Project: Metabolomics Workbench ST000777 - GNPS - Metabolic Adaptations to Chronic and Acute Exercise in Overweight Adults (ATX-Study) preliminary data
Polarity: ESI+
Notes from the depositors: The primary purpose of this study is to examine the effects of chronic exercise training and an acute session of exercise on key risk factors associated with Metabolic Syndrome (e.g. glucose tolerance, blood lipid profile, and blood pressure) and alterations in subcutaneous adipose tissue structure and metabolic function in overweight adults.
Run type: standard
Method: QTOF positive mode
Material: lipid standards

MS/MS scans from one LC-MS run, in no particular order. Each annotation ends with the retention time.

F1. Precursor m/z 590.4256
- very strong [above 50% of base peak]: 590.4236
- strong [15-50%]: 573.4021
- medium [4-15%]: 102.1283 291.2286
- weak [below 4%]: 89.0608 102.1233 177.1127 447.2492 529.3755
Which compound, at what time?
The ion is C31H60NO9+. Observed at 1.4 min.
Fragment ions: 590.4236 precursor | 573.4021 C31H57O9+ (loss of NH3) | 529.3755 C29H53O8+ (loss of C2H7NO)

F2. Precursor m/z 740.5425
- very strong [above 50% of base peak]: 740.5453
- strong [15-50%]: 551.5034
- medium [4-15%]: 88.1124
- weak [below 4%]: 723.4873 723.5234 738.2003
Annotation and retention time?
Ion formula probably C38H79NO10P+. Observed at 5.7 min.
Fragment ions: 740.5453 precursor | 723.5234 C38H76O10P+ (loss of NH3) | 551.5034 C35H67O4+

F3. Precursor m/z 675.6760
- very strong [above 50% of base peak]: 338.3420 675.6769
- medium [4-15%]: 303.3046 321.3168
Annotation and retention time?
The ion is C44H87N2O2+. Class: Fatty Acyls. Observed at 4.5 min.
Fragment ions: 675.6769 precursor | 338.3420 C22H44NO+ | 321.3168 C22H41O+ | 303.3046 C22H39+

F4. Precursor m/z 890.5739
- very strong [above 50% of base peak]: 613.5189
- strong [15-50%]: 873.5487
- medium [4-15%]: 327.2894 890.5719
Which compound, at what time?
C46H85NO13P+; most likely C46H81O13P as [M+NH4]+. No structure assigned. Class: Glycerophospholipids. Observed at 5.5 min.
Fragment ions: 890.5719 precursor | 873.5487 C46H82O13P+ (loss of NH3) | 613.5189 C40H69O4+ | 327.2894 C20H39O3+

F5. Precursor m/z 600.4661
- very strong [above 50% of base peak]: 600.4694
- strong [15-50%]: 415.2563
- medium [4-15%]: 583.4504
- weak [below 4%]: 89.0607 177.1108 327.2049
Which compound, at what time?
[M+NH4]+ of C30H62O10: Polidocanol, CCCCCCCCCCCCOCCOCCOCCOCCOCCOCCOCCOCCOCCO, or an isomer much like it. Class: Organooxygen compounds. Observed at 2.4 min.
Fragment ions: 600.4694 precursor | 415.2563 C18H39O10+ | 89.0607 C4H9O2+
Structure candidates for C30H62O10 [M+NH4]+, most likely first: Polidocanol, CCCCCCCCCCCCOCCOCCOCCOCCOCCOCCOCCOCCOCCO (0.97) | other (0.03)

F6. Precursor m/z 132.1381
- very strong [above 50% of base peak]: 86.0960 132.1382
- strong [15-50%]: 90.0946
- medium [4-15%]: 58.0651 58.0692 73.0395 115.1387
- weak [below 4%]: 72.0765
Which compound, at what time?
The ion is C7H18NO+. Class: Organonitrogen compounds. Observed at 6.5 min.
Fragment ions: 132.1382 precursor | 86.0960 C5H12N+ (loss of C2H6O) | 58.0651 C3H8N+ (loss of C4H10O)
Structure candidates for C7H17NO [M+H]+, most likely first: N-methyl-N-propylpropan-1-amine oxide, CCC[N+](C)([O-])CCC (in silico) (0.14) | N,N-diethylpropan-1-amine oxide, CCC[N+]([O-])(CC)CC (in silico) (0.03) | other (0.83)

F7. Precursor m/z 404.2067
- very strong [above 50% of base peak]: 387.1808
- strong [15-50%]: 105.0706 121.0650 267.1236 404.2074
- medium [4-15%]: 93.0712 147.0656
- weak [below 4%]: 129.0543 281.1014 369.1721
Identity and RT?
C22H30NO6+; most likely C22H26O6 as [M+NH4]+. No structure assigned. Observed at 0.5 min.
Fragment ions: 404.2074 precursor | 387.1808 C22H27O6+ (loss of NH3) | 267.1236 C14H19O5+ | 147.0656 C6H11O4+ | 121.0650 C8H9O+ | 105.0706 C8H9+ | 93.0712 C7H9+
Structure candidates for C22H26O6 [M+NH4]+, most likely first: Cc1ccc(C2OC3COC(c4ccc(C)cc4)OC3C(C(O)CO)O2)cc1 (0.47) | Cc1cccc(C2OC3COC(c4cccc(C)c4)OC3C(C(O)CO)O2)c1 (0.06) | Cc1ccccc1C1OC2COC(c3ccccc3C)OC2C(C(O)CO)O1 (0.05) | Cc1ccc(C2OCC(C3OC(c4ccc(C)cc4)OC3C(O)CO)O2)cc1 (0.04) | other (0.38)
